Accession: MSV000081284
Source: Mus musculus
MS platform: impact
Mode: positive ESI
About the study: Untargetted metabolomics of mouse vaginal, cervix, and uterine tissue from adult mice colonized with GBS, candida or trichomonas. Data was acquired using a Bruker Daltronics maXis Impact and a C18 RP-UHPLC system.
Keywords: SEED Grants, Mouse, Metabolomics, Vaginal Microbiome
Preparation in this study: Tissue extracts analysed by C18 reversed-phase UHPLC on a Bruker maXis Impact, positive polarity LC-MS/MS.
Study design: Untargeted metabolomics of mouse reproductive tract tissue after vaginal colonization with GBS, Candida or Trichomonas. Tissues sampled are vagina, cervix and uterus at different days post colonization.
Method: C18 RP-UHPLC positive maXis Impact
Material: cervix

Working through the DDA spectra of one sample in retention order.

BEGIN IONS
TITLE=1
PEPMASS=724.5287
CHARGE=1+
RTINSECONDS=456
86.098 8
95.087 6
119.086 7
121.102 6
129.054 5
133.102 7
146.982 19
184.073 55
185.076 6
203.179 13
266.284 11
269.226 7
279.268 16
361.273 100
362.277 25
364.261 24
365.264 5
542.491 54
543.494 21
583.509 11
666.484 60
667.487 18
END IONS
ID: Composition C41H75NO7P+; not identified further. Class: Glycerophospholipids. Estimated probability 0.99.
Peak formulas, by exact mass: 666.484 C38H69NO6P+ (C3H6O lost) | 583.509 C39H67O3+ | 542.491 C36H64NO2+ | 364.261 C18H39NO4P+ | 361.273 C23H37O3+ | 279.268 C19H35O+ | 269.226 C20H29+ | 266.284 C18H36N+ | 203.179 C15H23+ | 133.102 C10H13+ | 129.054 C6H9O3+ | 119.086 C9H11+

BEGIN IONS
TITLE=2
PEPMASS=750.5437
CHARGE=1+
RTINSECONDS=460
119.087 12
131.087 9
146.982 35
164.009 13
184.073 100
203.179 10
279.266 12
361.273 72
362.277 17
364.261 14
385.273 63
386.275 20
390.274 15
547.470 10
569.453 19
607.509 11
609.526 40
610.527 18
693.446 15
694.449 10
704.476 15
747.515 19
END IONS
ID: Composition C43H77NO7P+; not identified further. Class: Glycerophospholipids. Estimated probability 0.99.
Peak formulas, by exact mass: 704.476 C41H69O7P+• | 609.526 C41H69O3+ | 569.453 C30H66O7P+ | 547.470 C35H63O4+ | 390.274 C24H38O4+• | 364.261 C18H39NO4P+ | 361.273 C23H37O3+ | 203.179 C15H23+

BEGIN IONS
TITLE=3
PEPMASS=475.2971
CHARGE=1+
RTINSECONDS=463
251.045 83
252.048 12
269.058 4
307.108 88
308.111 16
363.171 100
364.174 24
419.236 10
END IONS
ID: Likely formula C28H43O4P ([M+H]+, ion C28H44O4P+). Estimated probability 0.90.
Ranked candidates for C28H43O4P [M+H]+: bis(2,4-ditert-butylphenyl) hydrogen phosphate, CC(C)(C)c1ccc(OP(=O)(O)Oc2ccc(C(C)(C)C)cc2C(C)(C)C)c(C(C)(C)C)c1 (0.30) | bis(2,6-ditert-butylphenyl) hydrogen phosphate, CC(C)(C)c1cccc(C(C)(C)C)c1OP(=O)(O)Oc1c(C(C)(C)C)cccc1C(C)(C)C (0.07) | CC(C)(C)CC(C)(C)c1ccc(OP(=O)(O)Oc2ccc(C(C)(C)CC(C)(C)C)cc2)cc1 (0.04) | bis(3,5-ditert-butylphenyl) hydrogen phosphate, CC(C)(C)c1cc(OP(=O)(O)Oc2cc(C(C)(C)C)cc(C(C)(C)C)c2)cc(C(C)(C)C)c1 (0.03) | none of these (0.56)
Peak formulas, by exact mass: 419.236 C24H36O4P+ (C4H8 lost) | 363.171 C20H28O4P+ | 307.108 C16H20O4P+

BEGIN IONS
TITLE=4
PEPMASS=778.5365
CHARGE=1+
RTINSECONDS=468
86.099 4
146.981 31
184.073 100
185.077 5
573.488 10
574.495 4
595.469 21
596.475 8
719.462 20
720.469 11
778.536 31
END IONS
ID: Lipid PC 36:6 (C44H76NO8P, [M+H]+); chains and positions are not fixed. Estimated probability 0.98.
Peak formulas, by exact mass: 778.536 C44H77NO8P+ precursor | 720.469 C41H69O8P+• | 719.462 C41H68O8P+ (C3H9N lost) | 574.495 C33H69NO4P+ | 573.488 C37H65O4+

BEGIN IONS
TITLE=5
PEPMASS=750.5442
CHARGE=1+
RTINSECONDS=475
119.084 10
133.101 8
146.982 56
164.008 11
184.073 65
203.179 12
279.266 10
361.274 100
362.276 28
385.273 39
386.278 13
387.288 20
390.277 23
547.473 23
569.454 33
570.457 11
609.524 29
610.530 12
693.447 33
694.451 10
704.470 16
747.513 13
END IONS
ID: Composition C43H77NO7P+; not identified further. Estimated probability 0.96.
Peak formulas, by exact mass: 609.524 C41H69O3+ | 547.473 C35H63O4+ | 387.288 C25H39O3+ | 361.274 C23H37O3+ | 203.179 C15H23+ | 133.101 C10H13+
